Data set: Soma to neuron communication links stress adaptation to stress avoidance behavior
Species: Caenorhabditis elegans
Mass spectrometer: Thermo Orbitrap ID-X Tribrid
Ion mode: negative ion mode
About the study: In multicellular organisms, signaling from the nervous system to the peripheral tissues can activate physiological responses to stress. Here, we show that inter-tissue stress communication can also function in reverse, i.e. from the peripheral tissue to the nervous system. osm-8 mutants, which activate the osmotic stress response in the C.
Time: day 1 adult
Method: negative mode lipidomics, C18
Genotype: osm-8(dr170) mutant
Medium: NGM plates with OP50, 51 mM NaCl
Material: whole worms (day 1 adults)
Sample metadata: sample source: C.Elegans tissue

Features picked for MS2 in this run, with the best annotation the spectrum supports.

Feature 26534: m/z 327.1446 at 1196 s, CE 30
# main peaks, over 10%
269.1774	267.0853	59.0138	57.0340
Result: Composition C16H23O7-; not identified further.
Fragment ions: 59.0138 C2H3O2- | 57.0340 C3H5O-

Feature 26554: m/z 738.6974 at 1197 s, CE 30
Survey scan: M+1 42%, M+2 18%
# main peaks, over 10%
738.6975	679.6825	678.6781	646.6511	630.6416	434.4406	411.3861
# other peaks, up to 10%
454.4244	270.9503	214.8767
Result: Ion C46H92NO5-, likely [M+CH3COO]- of C44H89NO3; structure open. Likely class: Sphingolipids.
Fragment ions: 738.6975 precursor | 678.6781 C44H88NO3- (loss of C2H4O2) | 646.6511 C43H84NO2- (loss of C3H8O3)

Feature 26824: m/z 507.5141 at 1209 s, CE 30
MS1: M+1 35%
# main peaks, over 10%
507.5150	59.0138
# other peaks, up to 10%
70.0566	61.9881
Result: Composition C34H67O2-; not identified further.
Fragment ions: 507.5150 precursor | 59.0138 C2H3O2-

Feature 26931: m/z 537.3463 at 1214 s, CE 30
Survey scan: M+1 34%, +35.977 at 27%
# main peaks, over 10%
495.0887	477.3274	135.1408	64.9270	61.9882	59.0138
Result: No annotation.

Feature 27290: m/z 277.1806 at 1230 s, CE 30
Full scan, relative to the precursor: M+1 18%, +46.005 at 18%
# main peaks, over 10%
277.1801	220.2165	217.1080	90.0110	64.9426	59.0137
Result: Composition C17H25O3-; not identified further.
Fragment ions: 277.1801 precursor | 59.0137 C2H3O2-

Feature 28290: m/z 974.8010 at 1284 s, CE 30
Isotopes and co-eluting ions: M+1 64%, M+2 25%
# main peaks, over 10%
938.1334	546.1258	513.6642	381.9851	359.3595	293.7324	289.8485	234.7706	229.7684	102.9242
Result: No annotation.

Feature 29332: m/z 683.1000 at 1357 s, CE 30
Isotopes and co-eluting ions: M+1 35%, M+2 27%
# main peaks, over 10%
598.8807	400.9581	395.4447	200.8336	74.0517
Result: Unknown.

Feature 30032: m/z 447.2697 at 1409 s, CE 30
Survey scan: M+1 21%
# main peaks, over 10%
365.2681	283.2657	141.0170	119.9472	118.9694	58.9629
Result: No annotation.

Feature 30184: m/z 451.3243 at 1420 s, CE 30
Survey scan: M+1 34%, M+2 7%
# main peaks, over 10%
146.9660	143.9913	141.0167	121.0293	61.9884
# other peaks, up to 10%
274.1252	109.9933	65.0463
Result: No annotation.

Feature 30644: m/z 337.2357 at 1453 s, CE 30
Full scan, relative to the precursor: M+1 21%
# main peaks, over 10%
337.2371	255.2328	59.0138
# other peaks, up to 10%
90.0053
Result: Composition C18H34NaO4-; not identified further. Another ion of the same compound would help confirm this.
Fragment ions: 337.2371 precursor | 255.2328 C16H31O2- (loss of C2H3NaO2) | 59.0138 C2H3O2-

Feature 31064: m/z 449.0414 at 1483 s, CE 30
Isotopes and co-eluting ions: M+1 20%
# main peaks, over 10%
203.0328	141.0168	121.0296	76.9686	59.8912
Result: Not annotated.

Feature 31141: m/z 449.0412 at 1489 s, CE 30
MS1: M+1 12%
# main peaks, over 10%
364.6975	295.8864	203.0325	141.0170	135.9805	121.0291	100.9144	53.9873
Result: Unknown.

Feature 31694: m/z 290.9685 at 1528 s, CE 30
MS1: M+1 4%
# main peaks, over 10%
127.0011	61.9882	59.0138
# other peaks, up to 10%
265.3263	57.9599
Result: Not annotated.

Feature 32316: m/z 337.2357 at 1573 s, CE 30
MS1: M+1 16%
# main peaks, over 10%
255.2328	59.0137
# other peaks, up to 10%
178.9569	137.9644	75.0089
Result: Composition C18H34NaO4-; not identified further. Another ion of the same compound would help confirm this.
Fragment ions: 255.2328 C16H31O2- (loss of C2H3NaO2) | 75.0089 C2H3O3- | 59.0137 C2H3O2-

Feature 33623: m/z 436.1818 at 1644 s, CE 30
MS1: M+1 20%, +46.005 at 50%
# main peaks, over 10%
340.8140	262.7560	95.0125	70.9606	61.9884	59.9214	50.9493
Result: Not annotated.

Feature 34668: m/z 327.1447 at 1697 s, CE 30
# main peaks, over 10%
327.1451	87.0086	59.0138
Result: Composition C16H23O7-; not identified further. Another ion of the same compound would help confirm this.
Fragment ions: 327.1451 precursor | 87.0086 C3H3O3- | 59.0138 C2H3O2-

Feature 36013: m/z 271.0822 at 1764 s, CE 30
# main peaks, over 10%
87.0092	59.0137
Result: Composition C12H15O7-; not identified further.
Fragment ions: 87.0092 C3H3O3- (loss of C9H12O4) | 59.0137 C2H3O2-
